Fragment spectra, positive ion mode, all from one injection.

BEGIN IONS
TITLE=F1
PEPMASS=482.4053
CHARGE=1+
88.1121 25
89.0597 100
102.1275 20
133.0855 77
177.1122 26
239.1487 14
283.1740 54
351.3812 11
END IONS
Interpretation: Ion formula C25H56NO7+; adduct and structure open. Estimated probability 0.98. Retention time: 19.5 min. CE 30.
Peak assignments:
  m/z 239.1487 C10H23O6+
  m/z 283.1740 C12H27O7+

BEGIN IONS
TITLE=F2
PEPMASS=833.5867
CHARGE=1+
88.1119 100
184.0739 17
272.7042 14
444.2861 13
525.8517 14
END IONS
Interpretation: Unassigned. Retention time: 19.5 min. CE 30.

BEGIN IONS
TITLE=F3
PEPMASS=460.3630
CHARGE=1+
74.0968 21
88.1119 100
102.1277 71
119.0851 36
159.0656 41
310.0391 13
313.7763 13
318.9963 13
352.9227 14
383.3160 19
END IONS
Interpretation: Ion formula C25H50NO6+; adduct and structure open. Estimated probability 0.96. Retention time: 19.5 min. CE 30.
Peak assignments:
  m/z 119.0851 C9H11+
  m/z 159.0656 C7H11O4+
  m/z 383.3160 C23H43O4+ (C2H7NO2 lost)

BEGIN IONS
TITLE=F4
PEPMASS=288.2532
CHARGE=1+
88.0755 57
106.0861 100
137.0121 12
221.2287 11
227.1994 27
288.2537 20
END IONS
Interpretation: Lauryl diethanolamide, CCCCCCCCCCCC(=O)N(CCO)CCO or a close isomer (C16H33NO3, [M+H]+). Estimated probability 0.98. Retention time: 19.5 min. CE 30.
Peak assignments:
  m/z 88.0755 C4H10NO+
  m/z 106.0861 C4H12NO2+
  m/z 227.1994 C14H27O2+ (C2H7NO lost)
  m/z 288.2537 C16H34NO3+ precursor
Chance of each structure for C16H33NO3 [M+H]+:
  Lauryl diethanolamide, CCCCCCCCCCCC(=O)N(CCO)CCO (0.16)
  something else (0.84)

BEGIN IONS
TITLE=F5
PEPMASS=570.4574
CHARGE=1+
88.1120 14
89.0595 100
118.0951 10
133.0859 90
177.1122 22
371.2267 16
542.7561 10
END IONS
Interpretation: Ion C29H64NO9+, likely [M+NH4]+ of C29H60O9; structure open. Class: Organooxygen compounds. Estimated probability 0.94. Retention time: 19.5 min. CE 30.
Peak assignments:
  m/z 89.0595 C4H9O2+
  m/z 133.0859 C6H13O3+
  m/z 177.1122 C8H17O4+
  m/z 371.2267 C16H35O9+
Chance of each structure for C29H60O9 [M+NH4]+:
  CCCCCCCCCCCC(C)OCCOCCOCCOCCOCCOCCOCCOCCO (0.26)
  CCCCCCCCCCCCCOCCOCCOCCOCCOCCOCCOCCOCCO (0.14)
  CCCCCCCCCCC(CC)OCCOCCOCCOCCOCCOCCOCCOCCO (in silico) (0.04)
  CCCCCCC(CCCCCC)OCCOCCOCCOCCOCCOCCOCCOCCO (in silico) (0.03)
  something else (0.53)

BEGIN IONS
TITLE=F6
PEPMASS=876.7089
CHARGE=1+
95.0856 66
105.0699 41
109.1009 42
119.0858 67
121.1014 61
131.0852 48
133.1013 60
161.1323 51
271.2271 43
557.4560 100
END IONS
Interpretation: Ion C56H94NO6+, likely [M+NH4]+ of C56H90O6; structure open. Class: Glycerolipids. Estimated probability 0.96. Retention time: 19.5 min. CE 30.
Peak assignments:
  m/z 95.0856 C7H11+
  m/z 105.0699 C8H9+
  m/z 109.1009 C8H13+
  m/z 119.0858 C9H11+
  m/z 121.1014 C9H13+
  m/z 131.0852 C10H11+
  m/z 133.1013 C10H13+
  m/z 161.1323 C12H17+
  m/z 271.2271 C16H31O3+
  m/z 557.4560 C36H61O4+

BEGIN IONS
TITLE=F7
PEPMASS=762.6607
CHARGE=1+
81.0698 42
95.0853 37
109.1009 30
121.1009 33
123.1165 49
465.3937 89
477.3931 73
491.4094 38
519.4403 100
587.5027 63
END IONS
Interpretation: [M+NH4]+ of TG 44:3, C47H84O6 (rule-based lipid annotation). Retention time: 19.5 min. CE 30.
Peak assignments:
  m/z 81.0698 C6H9+
  m/z 95.0853 C7H11+
  m/z 109.1009 C8H13+
  m/z 121.1009 C9H13+
  m/z 123.1165 C9H15+
  m/z 465.3937 C29H53O4+
  m/z 477.3931 C30H53O4+
  m/z 491.4094 C31H55O4+
  m/z 519.4403 C33H59O4+
  m/z 587.5027 C38H67O4+

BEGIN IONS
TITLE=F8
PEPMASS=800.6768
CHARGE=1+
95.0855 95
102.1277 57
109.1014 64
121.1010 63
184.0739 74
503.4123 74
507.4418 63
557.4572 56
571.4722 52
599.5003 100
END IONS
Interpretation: Precursor ion composition C50H90NO6+; no structure assigned. Retention time: 19.5 min. CE 30.
Peak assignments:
  m/z 95.0855 C7H11+
  m/z 102.1277 C6H16N+
  m/z 109.1014 C8H13+
  m/z 121.1010 C9H13+
  m/z 507.4418 C35H57NO+•
  m/z 557.4572 C36H61O4+
  m/z 571.4722 C37H63O4+

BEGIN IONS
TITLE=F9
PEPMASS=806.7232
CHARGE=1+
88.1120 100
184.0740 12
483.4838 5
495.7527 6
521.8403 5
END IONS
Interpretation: Ion formula C50H96NO6+; adduct and structure open. Estimated probability 0.91. Retention time: 19.5 min. CE 30.
Peak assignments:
  m/z 88.1120 C5H14N+

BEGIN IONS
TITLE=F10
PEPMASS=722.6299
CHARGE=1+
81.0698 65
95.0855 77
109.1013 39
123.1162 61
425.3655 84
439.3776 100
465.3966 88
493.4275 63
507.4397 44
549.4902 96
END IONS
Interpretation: Ion formula C44H84NO6+; adduct and structure open. Estimated probability 0.93. Retention time: 19.5 min. CE 30.
Peak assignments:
  m/z 81.0698 C6H9+
  m/z 95.0855 C7H11+
  m/z 109.1013 C8H13+
  m/z 123.1162 C9H15+
  m/z 439.3776 C27H51O4+
  m/z 507.4397 C32H59O4+

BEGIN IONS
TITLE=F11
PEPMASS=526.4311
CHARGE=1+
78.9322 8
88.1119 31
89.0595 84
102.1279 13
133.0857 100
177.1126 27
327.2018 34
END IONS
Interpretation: Ion formula C27H60NO8+; adduct and structure open. Estimated probability 0.99. Retention time: 19.5 min. CE 30.

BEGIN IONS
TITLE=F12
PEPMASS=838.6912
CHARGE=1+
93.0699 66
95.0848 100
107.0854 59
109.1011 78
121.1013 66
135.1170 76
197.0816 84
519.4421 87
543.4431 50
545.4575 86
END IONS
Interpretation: Ion formula C53H92NO6+; adduct and structure open. Estimated probability 1.00. Retention time: 19.5 min. CE 30.
Peak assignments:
  m/z 93.0699 C7H9+
  m/z 95.0848 C7H11+
  m/z 107.0854 C8H11+
  m/z 109.1011 C8H13+
  m/z 121.1013 C9H13+
  m/z 135.1170 C10H15+
  m/z 519.4421 C36H57NO+•
  m/z 545.4575 C38H59NO+•

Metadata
Organism or sample type: Caenorhabditis elegans
Acquired on: Thermo Orbitrap ID-X Tribrid
Study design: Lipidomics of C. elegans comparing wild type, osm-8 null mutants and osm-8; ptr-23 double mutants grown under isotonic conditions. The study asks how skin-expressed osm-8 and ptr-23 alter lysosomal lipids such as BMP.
Material: whole worms (day 1 adults)
Time: day 1 adult
Medium: NGM plates with OP50, 51 mM NaCl
Genotype: wild type
Method: positive mode lipidomics, C18
Title: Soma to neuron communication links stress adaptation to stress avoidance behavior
